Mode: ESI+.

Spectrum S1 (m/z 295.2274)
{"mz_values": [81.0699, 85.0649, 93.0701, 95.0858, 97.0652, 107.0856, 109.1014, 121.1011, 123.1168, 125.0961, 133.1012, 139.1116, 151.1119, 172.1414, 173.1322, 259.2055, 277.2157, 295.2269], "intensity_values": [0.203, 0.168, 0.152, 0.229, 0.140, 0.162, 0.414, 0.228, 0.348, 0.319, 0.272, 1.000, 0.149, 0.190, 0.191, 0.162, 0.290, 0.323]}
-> The ion is C18H31O3+. It comes off at 361 s.
Fragment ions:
81.0699: C6H9+
85.0649: C5H9O+
93.0701: C7H9+
95.0858: C7H11+
97.0652: C6H9O+ loss of C12H22O2
107.0856: C8H11+ loss of C10H20O3
109.1014: C8H13+ loss of C10H18O3
121.1011: C9H13+ loss of C9H18O3
123.1168: C9H15+ loss of C9H16O3
125.0961: C8H13O+ loss of C10H18O2
133.1012: C10H13+ loss of C8H18O3
139.1116: C9H15O+ loss of C9H16O2
151.1119: C10H15O+ loss of C8H16O2
259.2055: C18H27O+ loss of 2 H2O
277.2157: C18H29O2+ loss of H2O
295.2269: C18H31O3+ (precursor)

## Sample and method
Study organism: Cyanobacteria
MS platform: Q Exactive
Study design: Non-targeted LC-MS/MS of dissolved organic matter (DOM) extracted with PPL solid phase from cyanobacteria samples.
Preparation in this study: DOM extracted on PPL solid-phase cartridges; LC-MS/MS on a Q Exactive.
Extract: PPL solid phase extraction
Material: dissolved organic matter PPL extract
Project: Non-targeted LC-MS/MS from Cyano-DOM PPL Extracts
